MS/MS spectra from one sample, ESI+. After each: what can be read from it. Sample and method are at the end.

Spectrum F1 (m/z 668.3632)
**TOP [> 50 %]** 70.0660 [C4H8N+] 229.1553 [C11H21N2O3+]
**HIGH [15–50 %]** 212.1036 [C9H14N3O3+] 440.2503 [C19H38NO10+]
**MID [4–15 %]** 86.0971 [C5H12N+] 167.0820 [C8H11N2O2+] 183.1499 [C10H19N2O+] 195.0770 [C9H11N2O3+] 211.1445 [C11H19N2O2+] 555.3134
What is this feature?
Likely formula C30H49N7O10 ([M+H]+, ion C30H50N7O10+). Confidence 0.97. RT = 8.4 min

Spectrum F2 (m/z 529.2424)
**TOP [> 50 %]** 130.0656 [C9H8N+] 284.1036 [C15H14N3O3+]
**HIGH [15–50 %]** 70.0660 [C4H8N+] 84.0451 [C4H6NO+] 101.0716 [C4H9N2O+] 301.1301 412.1628 [C20H22N5O5+]
**MID [4–15 %]** 170.0609 [C11H8NO+] 239.0824 [C14H11N2O2+] 242.0927 [C13H12N3O2+]
Annotation?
Likely formula C25H32N6O7 ([M+H]+, ion C25H33N6O7+). Confidence 0.93. RT = 8.3 min

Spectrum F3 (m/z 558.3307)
**TOP [> 50 %]** 70.0660 [C4H8N+] 360.1927 [C19H26N3O4+]
**HIGH [15–50 %]** 72.0817 [C4H10N+] 169.1344 [C9H17N2O+] 197.1291 [C10H17N2O2+] 263.1398 [C14H19N2O3+] 459.2632
**MID [4–15 %]** 120.0813 [C8H10N+] 211.1443 [C11H19N2O2+] 558.3302 [C29H44N5O6+ precursor]
Annotation?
Likely formula C29H43N5O6 ([M+H]+, ion C29H44N5O6+). Class: Polypeptides. Confidence 0.94. RT = 8.5 min.
Structure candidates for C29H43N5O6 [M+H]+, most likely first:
  CC(C)C(N)C(=O)NC(C(=O)N1CCCC1C(=O)N1CCCC1C(=O)NC(Cc1ccccc1)C(=O)O)C(C)C, p=58%
  other, p=42%

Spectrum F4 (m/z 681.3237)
**TOP [> 50 %]** 582.2540 [C27H37N5NaO8+ loss of C5H9NO] 681.3238 [C32H46N6NaO9+ precursor]
**HIGH [15–50 %]** 70.0659 [C4H8N+] 453.2107
**MID [4–15 %]** 205.2267 310.1533 [C16H21N3NaO2+] 356.1580 [C14H22N5O6+] 407.9921 512.2814 536.2486 [C26H35N5NaO6+]
What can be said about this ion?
Likely formula C32H46N6O9 ([M+Na]+, ion C32H46N6NaO9+). Confidence 0.94. RT = 8.8 min

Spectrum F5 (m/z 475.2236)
**TOP [> 50 %]** 70.0660 [C4H8N+] 229.1553 [C11H21N2O3+]
**MID [4–15 %]** 71.0695 86.0973 [C5H12N+] 120.0813 [C8H10N+] 171.0770 [C7H11N2O3+] 183.1498 [C10H19N2O+] 211.1448 [C11H19N2O2+] 217.1337 [C13H17N2O+] 230.1588
Which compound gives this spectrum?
Likely formula C20H34N4O7S ([M+H]+, ion C20H35N4O7S+). Confidence 0.97. RT = 8.1 min.
Structure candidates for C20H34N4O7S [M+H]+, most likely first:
  CCC(C)C(NC(=O)C1CCCN1C(=O)C(CCSC)NC(=O)C(N)CC(=O)O)C(=O)O (in silico), p=8%
  CSCCC(NC(=O)C(N)CC(=O)O)C(=O)N1CCCC1C(=O)NC(CC(C)C)C(=O)O (in silico), p=4%
  other, p=88%

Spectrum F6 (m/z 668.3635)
**TOP [> 50 %]** 70.0660 [C4H8N+] 212.1036 [C9H14N3O3+] 229.1554 [C11H21N2O3+]
**HIGH [15–50 %]** 440.2520
**MID [4–15 %]** 86.0972 [C5H12N+] 167.0818 [C8H11N2O2+] 183.1499 [C10H19N2O+] 184.1088 [C8H14N3O2+] 195.0770 [C9H11N2O3+] 201.1241 [C9H17N2O3+]
Identity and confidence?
Likely formula C30H49N7O10 ([M+H]+, ion C30H50N7O10+). Confidence 0.99. RT = 8.7 min

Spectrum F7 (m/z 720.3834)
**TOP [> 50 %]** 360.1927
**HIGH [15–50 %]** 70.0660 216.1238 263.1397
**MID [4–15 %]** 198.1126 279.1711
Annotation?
Unassigned. RT = 8.8 min

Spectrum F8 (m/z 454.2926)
**TOP [> 50 %]** 70.0660 [C4H8N+]
**HIGH [15–50 %]** 198.1496 [C11H20NO2+] 226.1444 [C12H20NO3+]
What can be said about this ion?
Ion formula C23H40N3O6+; adduct and structure open. Confidence 0.98. RT = 8.0 min

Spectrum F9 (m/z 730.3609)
**TOP [> 50 %]** 70.0660 [C4H8N+]
**HIGH [15–50 %]** 147.1132 [C6H15N2O2+] 217.1340 [C13H17N2O+] 244.1662 [C11H22N3O3+] 730.3609 [C35H52N7O8S+ precursor]
**MID [4–15 %]** 84.0816 [C5H10N+] 129.1024 [C6H13N2O+] 226.1554 [C11H20N3O2+] 340.1331
Which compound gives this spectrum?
Ion formula C35H52N7O8S+; adduct and structure open. Class: Polypeptides. Confidence 0.99. RT = 8.5 min

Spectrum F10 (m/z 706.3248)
**TOP [> 50 %]** 70.0660 [C4H8N+] 428.2151 [C18H30N5O7+]
**HIGH [15–50 %]** 331.1628 [C13H23N4O6+]
**MID [4–15 %]** 200.1758 [C10H22N3O+] 216.0989 [C8H14N3O4+] 226.1190 [C10H16N3O3+] 251.1214 [C13H19N2OS+] 379.7664 456.1856 507.4285
Best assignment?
Likely formula C32H47N7O9S ([M+H]+, ion C32H48N7O9S+). Class: Polypeptides. Confidence 0.92. RT = 8.0 min.
Structure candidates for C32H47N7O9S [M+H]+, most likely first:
  CSCCC(NC(=O)C(N)Cc1ccccc1)C(=O)N1CCCC1C(=O)N1CCCC1C(=O)NC(CCC(N)=O)C(=O)NC(CO)C(=O)O (in silico), p=8%
  CSCCC(N)C(=O)NC(Cc1ccccc1)C(=O)N1CCCC1C(=O)N1CCCC1C(=O)NC(CCC(N)=O)C(=O)NC(CO)C(=O)O (in silico), p=4%
  other, p=88%

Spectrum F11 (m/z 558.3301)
**TOP [> 50 %]** 70.0660 [C4H8N+] 360.1927 [C19H26N3O4+]
**HIGH [15–50 %]** 72.0816 [C4H10N+] 263.1398 [C14H19N2O3+] 459.2631
**MID [4–15 %]** 120.0813 [C8H10N+] 126.0555 [C6H8NO2+] 169.1341 [C9H17N2O+] 217.1342 [C13H17N2O+] 362.2090 [C19H28N3O4+]
Best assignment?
Likely formula C29H43N5O6 ([M+H]+, ion C29H44N5O6+). Class: Polypeptides. Confidence 0.94. RT = 8.8 min.
Structure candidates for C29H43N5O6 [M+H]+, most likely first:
  CC(C)C(N)C(=O)NC(C(=O)N1CCCC1C(=O)N1CCCC1C(=O)NC(Cc1ccccc1)C(=O)O)C(C)C, p=58%
  other, p=42%

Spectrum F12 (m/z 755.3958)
**TOP [> 50 %]** 70.0660 [C4H8N+] 212.1037 [C9H14N3O3+] 229.1553 [C11H21N2O3+]
**HIGH [15–50 %]** 86.0972 [C5H12N+] 440.2514
**MID [4–15 %]** 167.0818 [C8H11N2O2+] 184.1086 [C8H14N3O2+] 287.7922
Identity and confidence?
Likely formula C33H54N8O12 ([M+H]+, ion C33H55N8O12+). Class: Peptidomimetics. Confidence 0.98. RT = 8.2 min.
Structure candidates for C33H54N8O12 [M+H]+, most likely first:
  CCC(C)C(NC(=O)C1CCCN1C(=O)C(CC(N)=O)NC(=O)C1CCCN1C(=O)C(NC(=O)C(CC(=O)O)NC(=O)C(N)CO)C(C)CC)C(=O)O (in silico), p=10%
  other, p=90%

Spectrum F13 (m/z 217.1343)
**TOP [> 50 %]** 155.0708 172.1126 [C12H14N+ loss of CH3NO] 217.1342 [C13H17N2O+ precursor]
**HIGH [15–50 %]** 70.0660 [C4H8N+] 111.0445 120.0813 [C8H10N+ loss of C5H7NO] 173.0816
**MID [4–15 %]** 129.0553 144.0811 [C10H10N+ loss of C3H7NO] 148.0761 [C9H10NO+ loss of C4H7N]
Identity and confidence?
Ion formula C13H17N2O+; adduct and structure open. Possibly formed in the source. Confidence 0.98. RT = 8.2 min

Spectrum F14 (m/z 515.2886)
**TOP [> 50 %]** 70.0660 [C4H8N+] 229.1554 [C11H21N2O3+]
**HIGH [15–50 %]** 112.0763 [C6H10NO+] 140.0710 [C7H10NO2+]
**MID [4–15 %]** 86.0972 [C5H12N+] 183.1497 [C10H19N2O+]
Best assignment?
Likely formula C27H38N4O6 ([M+H]+, ion C27H39N4O6+). Confidence 0.93. RT = 8.8 min

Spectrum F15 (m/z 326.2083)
**TOP [> 50 %]** 70.0660 [C4H8N+] 229.1553 [C11H21N2O3+ loss of C5H7NO]
**HIGH [15–50 %]** 326.2086 [C16H28N3O4+ precursor]
**MID [4–15 %]** 86.0972 [C5H12N+] 130.0504 [C5H8NO3+] 147.0768 [C5H11N2O3+]
Identity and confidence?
Likely formula C16H27N3O4 ([M+H]+, ion C16H28N3O4+). Confidence 0.95. RT = 7.9 min.
Structure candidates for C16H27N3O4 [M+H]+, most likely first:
  Pro-Ile-Pro, CCC(C)C(NC(=O)C1CCCN1)C(=O)N1CCCC1C(=O)O, p=4%
  Ile-Pro-Pro, CCC(C)C(N)C(=O)N1CCCC1C(=O)N1CCCC1C(=O)O, p=4%
  Pro-Leu-Pro, CC(C)CC(NC(=O)C1CCCN1)C(=O)N1CCCC1C(=O)O, p=4%
  other, p=88%

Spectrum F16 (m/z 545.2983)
**TOP [> 50 %]** 70.0660 [C4H8N+] 229.1553 [C11H21N2O3+]
**HIGH [15–50 %]** 142.0867 [C7H12NO2+] 170.0817 [C8H12NO3+]
**MID [4–15 %]** 86.0972 [C5H12N+] 183.1501 [C10H19N2O+]
Annotation?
Ion formula C28H41N4O7+; adduct and structure open. Confidence 0.99. RT = 8.6 min

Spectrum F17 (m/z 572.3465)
**TOP [> 50 %]** 70.0660 [C4H8N+]
**HIGH [15–50 %]** 169.1339 [C9H17N2O+] 197.1290 [C10H17N2O2+] 217.1342 [C13H17N2O+] 376.2239 [C20H30N3O4+] 473.2767 [C25H37N4O5+ loss of C5H9NO]
**MID [4–15 %]** 72.0816 [C4H10N+] 120.0814 [C8H10N+] 245.1288 [C14H17N2O2+] 279.1703 [C13H21N5O2+•]
Identity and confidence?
Likely formula C30H45N5O6 ([M+H]+, ion C30H46N5O6+). Class: Polypeptides. Confidence 0.97. RT = 8.0 min.
Structure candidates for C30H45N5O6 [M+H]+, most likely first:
  CC(C)CC(NC(=O)C(Cc1ccccc1)NC(=O)C1CCCN1C(=O)C1CCCN1C(=O)C(N)C(C)C)C(=O)O, p=60%
  other, p=40%

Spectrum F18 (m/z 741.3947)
**TOP [> 50 %]** 70.0660 [C4H8N+] 155.0817 [C7H11N2O2+] 183.1499 [C10H19N2O+] 230.1142 [C9H16N3O4+]
**HIGH [15–50 %]** 337.2253 [C17H29N4O3+] 484.2941 [C26H38N5O4+] 741.3981 [C36H53N8O9+ precursor]
**MID [4–15 %]** 127.0869 [C6H11N2O+] 217.1342 [C13H17N2O+] 512.2879
Annotation?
Likely formula C36H52N8O9 ([M+H]+, ion C36H53N8O9+). Confidence 0.93. RT = 8.8 min.
Structure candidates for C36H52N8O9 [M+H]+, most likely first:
  CCC(C)C(NC(=O)C1CCCN1C(=O)CNC(=O)C1CCCN1C(=O)C(N)Cc1ccccc1)C(=O)N1CCCC1C(=O)NC(CC(N)=O)C(=O)O, p=39%
  other, p=61%

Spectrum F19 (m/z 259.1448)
**TOP [> 50 %]** 201.1393 [C13H17N2+ loss of C2H2O2] 231.1499 [C14H19N2O+ loss of CO] 259.1448 [C15H19N2O2+ precursor]
**HIGH [15–50 %]** 107.0500 [C7H7O+] 125.0713 [C6H9N2O+] 146.0606 [C9H8NO+] 153.0663 [C7H9N2O2+] 168.0896 [C8H12N2O2+•] 231.1134 [C13H15N2O2+ loss of C2H4] 241.0976
What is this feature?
Ion formula C15H19N2O2+; adduct and structure open. Confidence 0.98. RT = 8.1 min

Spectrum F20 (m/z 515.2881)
**TOP [> 50 %]** 70.0660 [C4H8N+] 229.1553 [C11H21N2O3+]
**HIGH [15–50 %]** 112.0763 [C6H10NO+] 140.0709 [C7H10NO2+]
**MID [4–15 %]** 86.0972 [C5H12N+] 104.9930
Best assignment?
Ion formula C27H39N4O6+; adduct and structure open. Confidence 0.95. RT = 8.5 min

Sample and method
Species: Bacillus amyloliquefaciens
Mass spectrometer: Q Exactive
Preparation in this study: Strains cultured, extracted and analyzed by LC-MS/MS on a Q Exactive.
Strain: GZYCT-4
Dataset: Tiny Earth JGI strains Batch 1
Repository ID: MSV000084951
